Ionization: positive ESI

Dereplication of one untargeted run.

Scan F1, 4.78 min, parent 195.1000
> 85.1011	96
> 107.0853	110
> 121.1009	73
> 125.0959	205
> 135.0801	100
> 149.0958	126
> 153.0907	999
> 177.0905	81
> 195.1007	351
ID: Ion formula C11H15O3+; adduct and structure open. Confidence 1.00.
Annotated peaks: m/z 107.0853 C8H11+ (C3H4O3 lost); m/z 121.1009 C9H13+ (C2H2O3 lost); m/z 125.0959 C8H13O+ (C3H2O2 lost); m/z 135.0801 C9H11O+ (C2H4O2 lost); m/z 149.0958 C10H13O+ (CH2O2 lost); m/z 153.0907 C9H13O2+ (C2H2O lost); m/z 177.0905 C11H13O2+ (H2O lost); m/z 195.1007 C11H15O3+ (precursor)

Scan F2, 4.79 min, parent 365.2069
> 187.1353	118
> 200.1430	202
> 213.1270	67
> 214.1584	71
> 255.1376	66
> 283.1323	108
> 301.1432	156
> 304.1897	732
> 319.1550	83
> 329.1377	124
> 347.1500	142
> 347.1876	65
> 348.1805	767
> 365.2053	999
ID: Level 4: C19H29N2O5+.
Annotated peaks: m/z 187.1353 C13H17N+•; m/z 200.1430 C14H18N+; m/z 213.1270 C15H17O+; m/z 214.1584 C15H20N+; m/z 255.1376 C17H19O2+; m/z 283.1323 C18H19O3+ (CH10N2O2 lost); m/z 301.1432 C18H21O4+ (CH8N2O lost); m/z 304.1897 C18H26NO3+ (CH3NO2 lost); m/z 319.1550 C18H23O5+ (CH6N2 lost); m/z 348.1805 C19H26NO5+ (NH3 lost); m/z 365.2053 C19H29N2O5+ (precursor)

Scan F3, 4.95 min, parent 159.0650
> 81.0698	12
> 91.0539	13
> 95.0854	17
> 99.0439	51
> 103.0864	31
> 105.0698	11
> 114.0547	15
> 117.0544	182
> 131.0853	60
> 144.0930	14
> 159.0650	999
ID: Ion formula C7H11O4+; adduct and structure open. Possibly formed in the source. Confidence 1.00.
Annotated peaks: m/z 81.0698 C6H9+ (CH2O4 lost); m/z 99.0439 C5H7O2+ (C2H4O2 lost); m/z 117.0544 C5H9O3+ (C2H2O lost); m/z 159.0650 C7H11O4+ (precursor)

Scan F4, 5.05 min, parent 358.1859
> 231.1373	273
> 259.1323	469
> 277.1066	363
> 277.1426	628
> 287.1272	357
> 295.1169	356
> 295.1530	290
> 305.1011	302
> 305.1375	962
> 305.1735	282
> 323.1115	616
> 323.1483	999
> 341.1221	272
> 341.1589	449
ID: Ion C17H28NO7+, likely [M+NH4]+ of C17H24O7; structure open. Confidence 0.96.
Annotated peaks: m/z 231.1373 C15H19O2+; m/z 259.1323 C16H19O3+ (CH9NO4 lost); m/z 277.1066 C15H17O5+ (C2H11NO2 lost); m/z 277.1426 C16H21O4+ (CH7NO3 lost); m/z 287.1272 C17H19O4+ (H9NO3 lost); m/z 295.1169 C15H19O6+ (C2H9NO lost); m/z 295.1530 C16H23O5+ (CH5NO2 lost); m/z 305.1375 C17H21O5+ (2 H2O + NH3 lost); m/z 323.1483 C17H23O6+ (H2O + NH3 lost); m/z 341.1589 C17H25O7+ (NH3 lost)
Structure candidates for C17H24O7 [M+NH4]+, most likely first: 14% COC(=O)CC1C(=O)OC2OC3(C)CCC4C(C)CCC1C24OO3; 86% something else

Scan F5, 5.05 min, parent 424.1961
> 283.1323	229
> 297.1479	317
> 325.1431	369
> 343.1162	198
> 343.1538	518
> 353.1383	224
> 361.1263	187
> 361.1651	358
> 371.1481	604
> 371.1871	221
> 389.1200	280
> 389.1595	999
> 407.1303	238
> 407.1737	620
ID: Ion C21H30NO8+, likely [M+NH4]+ of C21H26O8; structure open. Confidence 0.95.
Annotated peaks: m/z 283.1323 C18H19O3+; m/z 297.1479 C19H21O3+; m/z 325.1431 C20H21O4+ (CH9NO4 lost); m/z 343.1162 C19H19O6+ (C2H11NO2 lost); m/z 343.1538 C20H23O5+ (CH7NO3 lost); m/z 353.1383 C21H21O5+ (H9NO3 lost); m/z 361.1263 C19H21O7+ (C2H9NO lost); m/z 361.1651 C20H25O6+ (CH5NO2 lost); m/z 371.1481 C21H23O6+ (2 H2O + NH3 lost); m/z 389.1595 C21H25O7+ (H2O + NH3 lost)

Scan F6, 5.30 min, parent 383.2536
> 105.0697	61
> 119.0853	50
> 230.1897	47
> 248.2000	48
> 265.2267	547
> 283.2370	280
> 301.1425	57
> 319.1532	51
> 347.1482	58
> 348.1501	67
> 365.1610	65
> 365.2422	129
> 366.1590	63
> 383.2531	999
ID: Ion C20H35N2O5+, likely [M+H]+ of C20H34N2O5; structure open. Confidence 0.90.
Annotated peaks: m/z 105.0697 C8H9+; m/z 119.0853 C9H11+; m/z 230.1897 C16H24N+; m/z 248.2000 C16H26NO+; m/z 265.2267 C16H29N2O+; m/z 283.2370 C16H31N2O2+; m/z 365.2422 C20H33N2O4+ (H2O lost); m/z 383.2531 C20H35N2O5+ (precursor)

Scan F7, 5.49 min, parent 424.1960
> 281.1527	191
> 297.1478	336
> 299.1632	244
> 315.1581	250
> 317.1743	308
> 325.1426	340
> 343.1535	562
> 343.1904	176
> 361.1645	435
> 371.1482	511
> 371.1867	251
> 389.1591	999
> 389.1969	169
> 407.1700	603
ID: Ion C21H30NO8+, likely [M+NH4]+ of C21H26O8; structure open. Confidence 0.93.
Annotated peaks: m/z 281.1527 C19H21O2+; m/z 297.1478 C19H21O3+; m/z 299.1632 C19H23O3+; m/z 315.1581 C19H23O4+; m/z 317.1743 C19H25O4+; m/z 325.1426 C20H21O4+ (CH9NO4 lost); m/z 343.1535 C20H23O5+ (CH7NO3 lost); m/z 361.1645 C20H25O6+ (CH5NO2 lost); m/z 371.1482 C21H23O6+ (2 H2O + NH3 lost); m/z 389.1591 C21H25O7+ (H2O + NH3 lost); m/z 407.1700 C21H27O8+ (NH3 lost)

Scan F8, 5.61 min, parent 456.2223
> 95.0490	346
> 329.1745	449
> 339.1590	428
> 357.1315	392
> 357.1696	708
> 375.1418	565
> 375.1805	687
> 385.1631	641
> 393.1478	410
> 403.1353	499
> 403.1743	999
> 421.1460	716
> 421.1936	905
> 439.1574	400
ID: Ion C22H34NO9+, likely [M+NH4]+ of C22H30O9; structure open. Confidence 0.93.
Annotated peaks: m/z 95.0490 C6H7O+; m/z 329.1745 C20H25O4+; m/z 339.1590 C21H23O4+; m/z 357.1315 C20H21O6+ (C2H13NO3 lost); m/z 357.1696 C21H25O5+ (CH9NO4 lost); m/z 375.1418 C20H23O7+ (C2H11NO2 lost); m/z 375.1805 C21H27O6+ (CH7NO3 lost); m/z 385.1631 C22H25O6+ (H9NO3 lost); m/z 403.1743 C22H27O7+ (2 H2O + NH3 lost)

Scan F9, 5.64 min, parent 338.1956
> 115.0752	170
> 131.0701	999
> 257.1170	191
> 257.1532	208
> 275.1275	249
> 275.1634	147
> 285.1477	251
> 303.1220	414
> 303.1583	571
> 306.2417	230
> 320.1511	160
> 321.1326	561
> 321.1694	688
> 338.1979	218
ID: Ion C18H28NO5+, likely [M+NH4]+ of C18H24O5; structure open. Confidence 0.97.
Annotated peaks: m/z 115.0752 C6H11O2+; m/z 131.0701 C6H11O3+; m/z 257.1170 C16H17O3+ (C2H11NO2 lost); m/z 257.1532 C17H21O2+ (CH7NO3 lost); m/z 275.1275 C16H19O4+ (C2H9NO lost); m/z 275.1634 C17H23O3+ (CH5NO2 lost); m/z 285.1477 C18H21O3+ (2 H2O + NH3 lost); m/z 303.1583 C18H23O4+ (H2O + NH3 lost); m/z 321.1694 C18H25O5+ (NH3 lost); m/z 338.1979 C18H28NO5+ (precursor)

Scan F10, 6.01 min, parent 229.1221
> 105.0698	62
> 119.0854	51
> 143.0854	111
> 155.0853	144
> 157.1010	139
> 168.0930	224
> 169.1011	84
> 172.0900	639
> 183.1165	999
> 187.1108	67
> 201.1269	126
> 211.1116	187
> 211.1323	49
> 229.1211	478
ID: Ion formula C15H17O2+; adduct and structure open. Confidence 1.00.
Annotated peaks: m/z 105.0698 C8H9+; m/z 119.0854 C9H11+; m/z 143.0854 C11H11+ (C4H6O2 lost); m/z 155.0853 C12H11+ (C3H6O2 lost); m/z 157.1010 C12H13+ (C3H4O2 lost); m/z 168.0930 C13H12+•; m/z 169.1011 C13H13+ (C2H4O2 lost); m/z 183.1165 C14H15+ (CH2O2 lost); m/z 187.1108 C13H15O+ (C2H2O lost); m/z 201.1269 C14H17O+ (CO lost); m/z 211.1116 C15H15O+ (H2O lost); m/z 229.1211 C15H17O2+ (precursor)

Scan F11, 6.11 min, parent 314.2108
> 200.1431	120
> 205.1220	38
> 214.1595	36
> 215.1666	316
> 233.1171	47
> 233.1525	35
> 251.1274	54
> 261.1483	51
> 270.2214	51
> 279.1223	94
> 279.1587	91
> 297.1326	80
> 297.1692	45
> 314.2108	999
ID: Ion formula C20H28NO2+; adduct and structure open. Confidence 0.94.
Annotated peaks: m/z 200.1431 C14H18N+; m/z 205.1220 C13H17O2+; m/z 214.1595 C15H20N+; m/z 215.1666 C15H21N+•; m/z 233.1525 C15H21O2+ (C5H7N lost); m/z 270.2214 C19H28N+ (CO2 lost); m/z 314.2108 C20H28NO2+ (precursor)

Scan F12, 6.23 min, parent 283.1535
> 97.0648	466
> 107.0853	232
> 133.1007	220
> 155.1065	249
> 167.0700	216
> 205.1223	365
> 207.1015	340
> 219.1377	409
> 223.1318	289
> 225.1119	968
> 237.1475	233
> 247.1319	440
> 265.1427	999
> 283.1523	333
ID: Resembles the [M+H-2H2O]+ spectrum of Dihydroartemisinin (CC1CCC2C(C)C(O)OC3OC4(C)CCC1C32OO4, m/z 249.1485); the precursor differs by +H2O2. That gives C15H23O5+. Treat the relationship as a lead only.
Annotated peaks: m/z 97.0648 C6H9O+; m/z 107.0853 C8H11+; m/z 133.1007 C10H13+; m/z 155.1065 C9H15O2+; m/z 167.0700 C9H11O3+; m/z 205.1223 C13H17O2+ (C2H6O3 lost); m/z 207.1015 C12H15O3+ (C3H8O2 lost); m/z 219.1377 C14H19O2+ (CH2O2 + H2O lost); m/z 223.1318 C13H19O3+ (C2H4O2 lost); m/z 225.1119 C12H17O4+ (C3H6O lost); m/z 237.1475 C14H21O3+ (CH2O2 lost); m/z 247.1319 C15H19O3+ (2 H2O lost); m/z 265.1427 C15H21O4+ (H2O lost); m/z 283.1523 C15H23O5+ (precursor)

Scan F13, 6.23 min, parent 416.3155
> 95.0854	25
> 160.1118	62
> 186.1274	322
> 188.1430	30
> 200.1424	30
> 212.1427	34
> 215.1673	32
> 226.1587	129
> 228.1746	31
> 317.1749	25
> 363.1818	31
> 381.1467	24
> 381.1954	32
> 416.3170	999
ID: Ion formula C26H42NO3+; adduct and structure open. Confidence 0.91.
Annotated peaks: m/z 95.0854 C7H11+; m/z 160.1118 C11H14N+; m/z 186.1274 C13H16N+; m/z 188.1430 C13H18N+; m/z 200.1424 C14H18N+; m/z 212.1427 C15H18N+; m/z 226.1587 C16H20N+; m/z 228.1746 C16H22N+; m/z 416.3170 C26H42NO3+ (precursor)

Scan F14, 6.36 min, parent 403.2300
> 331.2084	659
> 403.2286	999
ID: Ion C18H36NaO8+, likely [M+Na]+ of C18H36O8; structure open. Class: Carboxylic acids and derivatives. Confidence 0.95.
Annotated peaks: m/z 331.2084 C15H32NaO6+ (C3H4O2 lost); m/z 403.2286 C18H36NaO8+ (precursor)
Structure candidates for C18H36O8 [M+Na]+, most likely first: 27% CCC(C)COCCOCCOCCOCCOCCOCCC(=O)O; 22% CCCCCOCCOCCOCCOCCOCCOCCC(=O)O; 5% CC(O)COC(C)COC(C)COC(C)COC(C)COCCC(=O)O; 46% something else

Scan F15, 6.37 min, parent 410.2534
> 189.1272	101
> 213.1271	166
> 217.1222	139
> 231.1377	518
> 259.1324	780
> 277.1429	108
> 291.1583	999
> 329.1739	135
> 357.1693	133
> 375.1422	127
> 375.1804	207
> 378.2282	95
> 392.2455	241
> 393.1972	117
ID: Ion C22H36NO6+, likely [M+NH4]+ of C22H32O6; structure open. Class: Prenol lipids. Confidence 0.95.
Annotated peaks: m/z 189.1272 C13H17O+; m/z 213.1271 C15H17O+; m/z 217.1222 C14H17O2+; m/z 231.1377 C15H19O2+; m/z 277.1429 C16H21O4+; m/z 291.1583 C17H23O4+; m/z 329.1739 C20H25O4+ (C2H11NO2 lost); m/z 378.2282 C21H32NO5+ (CH4O lost)

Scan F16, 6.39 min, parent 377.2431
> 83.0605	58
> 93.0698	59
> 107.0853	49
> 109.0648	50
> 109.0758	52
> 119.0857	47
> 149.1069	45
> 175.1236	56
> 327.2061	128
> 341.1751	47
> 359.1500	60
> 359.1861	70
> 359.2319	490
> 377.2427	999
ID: Ion C21H33N2O4+, likely [M+H]+ of C21H32N2O4; structure open. Confidence 0.93.
Annotated peaks: m/z 83.0605 C4H7N2+; m/z 93.0698 C7H9+; m/z 107.0853 C8H11+; m/z 109.0648 C7H9O+; m/z 109.0758 C6H9N2+; m/z 119.0857 C9H11+; m/z 149.1069 C9H13N2+; m/z 175.1236 C11H15N2+; m/z 327.2061 C20H27N2O2+ (CH6O2 lost); m/z 359.2319 C21H31N2O3+ (H2O lost); m/z 377.2427 C21H33N2O4+ (precursor)

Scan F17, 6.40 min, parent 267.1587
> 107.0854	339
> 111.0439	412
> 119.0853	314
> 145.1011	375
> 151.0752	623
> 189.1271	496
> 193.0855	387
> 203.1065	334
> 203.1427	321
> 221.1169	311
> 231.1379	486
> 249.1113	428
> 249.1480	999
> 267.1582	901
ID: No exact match. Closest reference: parthenolide, C=C1C(=O)OC2C1CCC(C)=CCCC1(C)OC21 ([M+H]+ 249.1485), shifted by +18.0106 (+H2O). That gives C15H23O4+. Treat the relationship as a lead only.
Annotated peaks: m/z 107.0854 C8H11+; m/z 119.0853 C9H11+; m/z 145.1011 C11H13+; m/z 151.0752 C9H11O2+; m/z 189.1271 C13H17O+ (C2H6O3 lost); m/z 193.0855 C11H13O3+ (C4H10O lost); m/z 203.1065 C13H15O2+ (C2H8O2 lost); m/z 203.1427 C14H19O+ (CH2O2 + H2O lost); m/z 221.1169 C13H17O3+ (C2H6O lost); m/z 231.1379 C15H19O2+ (2 H2O lost); m/z 249.1480 C15H21O3+ (H2O lost); m/z 267.1582 C15H23O4+ (precursor)

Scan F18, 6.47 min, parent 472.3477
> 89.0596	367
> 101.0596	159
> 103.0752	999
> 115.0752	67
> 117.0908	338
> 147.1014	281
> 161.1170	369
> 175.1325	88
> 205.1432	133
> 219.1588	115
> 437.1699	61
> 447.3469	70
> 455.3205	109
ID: Ion C22H50NO9+, likely [M+NH4]+ of C22H46O9; structure open. Class: Organooxygen compounds. Confidence 0.96.
Annotated peaks: m/z 89.0596 C4H9O2+; m/z 101.0596 C5H9O2+; m/z 103.0752 C5H11O2+; m/z 115.0752 C6H11O2+; m/z 117.0908 C6H13O2+; m/z 147.1014 C7H15O3+; m/z 161.1170 C8H17O3+; m/z 175.1325 C9H19O3+; m/z 205.1432 C10H21O4+; m/z 219.1588 C11H23O4+; m/z 455.3205 C22H47O9+ (NH3 lost)
Structure candidates for C22H46O9 [M+NH4]+, most likely first: 9% OCCCOCCCOCCCOCCCOCCCOCCCOCCOCCO (in silico); 3% CC(CO)OCC(C)OCC(C)OCC(C)OCC(C)OCC(C)OCCOCCO (in silico); 88% something else

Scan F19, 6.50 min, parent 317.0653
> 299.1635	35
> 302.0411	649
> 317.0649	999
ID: Ion formula C16H13O7+; adduct and structure open. Class: Flavonoids. Confidence 1.00.
Annotated peaks: m/z 302.0411 C15H10O7+•; m/z 317.0649 C16H13O7+ (precursor)

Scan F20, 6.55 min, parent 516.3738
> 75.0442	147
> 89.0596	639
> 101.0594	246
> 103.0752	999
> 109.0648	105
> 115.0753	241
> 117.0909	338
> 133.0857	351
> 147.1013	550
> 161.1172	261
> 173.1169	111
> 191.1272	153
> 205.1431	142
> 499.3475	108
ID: Ion C24H54NO10+, likely [M+NH4]+ of C24H50O10; structure open. Class: Organooxygen compounds. Confidence 0.97.
Annotated peaks: m/z 75.0442 C3H7O2+; m/z 89.0596 C4H9O2+; m/z 101.0594 C5H9O2+; m/z 103.0752 C5H11O2+; m/z 109.0648 C7H9O+; m/z 115.0753 C6H11O2+; m/z 117.0909 C6H13O2+; m/z 133.0857 C6H13O3+; m/z 147.1013 C7H15O3+; m/z 161.1172 C8H17O3+; m/z 173.1169 C9H17O3+; m/z 191.1272 C9H19O4+; m/z 205.1431 C10H21O4+; m/z 499.3475 C24H51O10+ (NH3 lost)
